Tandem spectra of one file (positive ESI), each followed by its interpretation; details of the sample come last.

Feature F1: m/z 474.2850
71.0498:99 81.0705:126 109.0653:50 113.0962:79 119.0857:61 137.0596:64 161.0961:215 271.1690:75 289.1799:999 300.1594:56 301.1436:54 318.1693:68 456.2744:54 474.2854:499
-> Ion formula C27H40NO6+; adduct and structure open. (p = 0.99). Retention 6.1 min.
Annotated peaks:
- 474.2854 C27H40NO6+ precursor
- 456.2744 C27H38NO5+ loss of H2O
- 301.1436 C18H21O4+
- 300.1594 C18H22NO3+
- 289.1799 C18H25O3+
- 271.1690 C18H23O2+
- 161.0961 C11H13O+
- 137.0596 C8H9O2+
- 119.0857 C9H11+
- 113.0962 C7H13O+
- 109.0653 C7H9O+
- 81.0705 C6H9+
- 71.0498 C4H7O+

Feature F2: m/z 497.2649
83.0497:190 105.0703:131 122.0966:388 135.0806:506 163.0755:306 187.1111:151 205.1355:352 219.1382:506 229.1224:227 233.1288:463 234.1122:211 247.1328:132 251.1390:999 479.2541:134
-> C28H37N2O6+; most likely C28H36N2O6 as [M+H]+. No structure assigned. (p = 0.76). Retention 6.2 min.
Annotated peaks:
- 479.2541 C28H35N2O5+ loss of H2O
- 251.1390 C13H19N2O3+
- 247.1328 C15H19O3+
- 234.1122 C13H16NO3+
- 233.1288 C13H17N2O2+
- 229.1224 C15H17O2+
- 219.1382 C14H19O2+
- 187.1111 C13H15O+
- 163.0755 C10H11O2+
- 135.0806 C9H11O+
- 122.0966 C8H12N+
- 105.0703 C8H9+
- 83.0497 C5H7O+

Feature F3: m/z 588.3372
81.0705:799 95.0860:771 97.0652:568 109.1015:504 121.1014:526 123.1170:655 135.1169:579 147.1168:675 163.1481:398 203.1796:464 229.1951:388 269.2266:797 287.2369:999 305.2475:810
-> C29H50NO11+; most likely C29H46O11 as [M+NH4]+. No structure assigned. Likely class: Prenol lipids. (p = 0.97). Retention 6.1 min.
Annotated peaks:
- 305.2475 C20H33O2+
- 287.2369 C20H31O+
- 269.2266 C20H29+
- 229.1951 C17H25+
- 203.1796 C15H23+
- 163.1481 C12H19+
- 147.1168 C11H15+
- 135.1169 C10H15+
- 123.1170 C9H15+
- 121.1014 C9H13+
- 109.1015 C8H13+
- 97.0652 C6H9O+
- 95.0860 C7H11+
- 81.0705 C6H9+
Candidates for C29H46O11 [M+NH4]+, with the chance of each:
- 0.13 C=C1C(OC2OC(CO)C(O)C(O)C2O)CC2C(C)(C)C(O)CCC2(C)C1CCC(C)=CCOC(=O)CC(=O)O
- 0.04 C=C1C(OC2OC(COC(=O)CC(=O)O)C(O)C(O)C2O)CC2C(C)(C)C(O)CCC2(C)C1CCC(C)=CCO
- 0.83 other

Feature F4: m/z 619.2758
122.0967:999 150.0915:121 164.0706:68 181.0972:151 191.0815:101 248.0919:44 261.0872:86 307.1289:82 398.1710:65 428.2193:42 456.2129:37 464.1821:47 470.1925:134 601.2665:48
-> C33H39N4O8+; most likely C33H38N4O8 as [M+H]+. No structure assigned. (p = 0.91). Retention 6.1 min.
Annotated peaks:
- 601.2665 C33H37N4O7+ loss of H2O
- 470.1925 C24H28N3O7+
- 464.1821 C25H26N3O6+
- 428.2193 C23H30N3O5+
- 398.1710 C21H24N3O5+
- 307.1289 C15H19N2O5+
- 261.0872 C13H13N2O4+
- 248.0919 C13H14NO4+
- 191.0815 C10H11N2O2+
- 181.0972 C9H13N2O2+
- 164.0706 C9H10NO2+
- 150.0915 C9H12NO+
- 122.0967 C8H12N+

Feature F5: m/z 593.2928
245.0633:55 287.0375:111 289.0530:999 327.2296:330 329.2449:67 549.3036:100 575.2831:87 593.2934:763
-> C29H46NaO11+; most likely C29H46O11 as [M+Na]+. No structure assigned. (p = 0.98). Retention 6.1 min.
Annotated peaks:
- 593.2934 C29H46NaO11+ precursor
- 575.2831 C29H44NaO10+ loss of H2O
- 549.3036 C28H46NaO9+ loss of CO2
- 329.2449 C20H34NaO2+
- 327.2296 C20H32NaO2+
- 289.0530 C9H14NaO9+
- 287.0375 C9H12NaO9+
- 245.0633 C8H14NaO7+

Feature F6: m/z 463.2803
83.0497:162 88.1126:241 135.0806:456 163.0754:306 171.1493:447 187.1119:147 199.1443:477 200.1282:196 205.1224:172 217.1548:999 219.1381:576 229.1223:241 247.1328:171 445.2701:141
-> C25H39N2O6+; most likely C25H38N2O6 as [M+H]+. No structure assigned. Likely class: Prenol lipids. (p = 0.87). Retention 6.2 min.
Annotated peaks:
- 445.2701 C25H37N2O5+ loss of H2O
- 247.1328 C15H19O3+
- 229.1223 C15H17O2+
- 219.1381 C14H19O2+
- 217.1548 C10H21N2O3+
- 205.1224 C13H17O2+
- 200.1282 C10H18NO3+
- 199.1443 C10H19N2O2+
- 187.1119 C13H15O+
- 171.1493 C9H19N2O+
- 163.0754 C10H11O2+
- 135.0806 C9H11O+
- 88.1126 C5H14N+
- 83.0497 C5H7O+

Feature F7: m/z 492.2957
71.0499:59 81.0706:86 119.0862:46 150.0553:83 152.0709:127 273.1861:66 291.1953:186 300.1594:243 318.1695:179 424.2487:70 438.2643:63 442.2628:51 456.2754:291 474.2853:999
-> Ion formula C27H42NO7+; adduct and structure open. (p = 0.98). Retention 6.0 min.
Annotated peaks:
- 474.2853 C27H40NO6+ loss of H2O
- 456.2754 C27H38NO5+ loss of 2 H2O
- 438.2643 C27H36NO4+ loss of 3 H2O
- 424.2487 C26H34NO4+ loss of CH8O3
- 318.1695 C18H24NO4+
- 300.1594 C18H22NO3+
- 291.1953 C18H27O3+
- 273.1861 C18H25O2+
- 152.0709 C8H10NO2+
- 150.0553 C8H8NO2+
- 119.0862 C9H11+
- 81.0706 C6H9+
- 71.0499 C4H7O+

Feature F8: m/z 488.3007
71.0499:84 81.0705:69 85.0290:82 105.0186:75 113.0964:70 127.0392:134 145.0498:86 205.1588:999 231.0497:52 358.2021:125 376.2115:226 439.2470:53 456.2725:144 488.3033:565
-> Ion formula C28H42NO6+; adduct and structure open. (p = 0.91). Retention 6.3 min.
Annotated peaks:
- 488.3033 C28H42NO6+ precursor
- 376.2115 C21H30NO5+
- 358.2021 C21H28NO4+
- 205.1588 C14H21O+
- 145.0498 C6H9O4+
- 127.0392 C6H7O3+
- 113.0964 C7H13O+
- 105.0186 C3H5O4+
- 85.0290 C4H5O2+
- 81.0705 C6H9+
- 71.0499 C4H7O+

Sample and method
Organism listed for the study: Viridiplantae
Mass spectrometer: Orbitrap Fusion
Study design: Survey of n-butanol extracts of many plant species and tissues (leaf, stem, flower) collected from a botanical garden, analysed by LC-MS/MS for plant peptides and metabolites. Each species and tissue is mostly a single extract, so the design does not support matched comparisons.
Setting: botanical garden, adult live plants
Dataset: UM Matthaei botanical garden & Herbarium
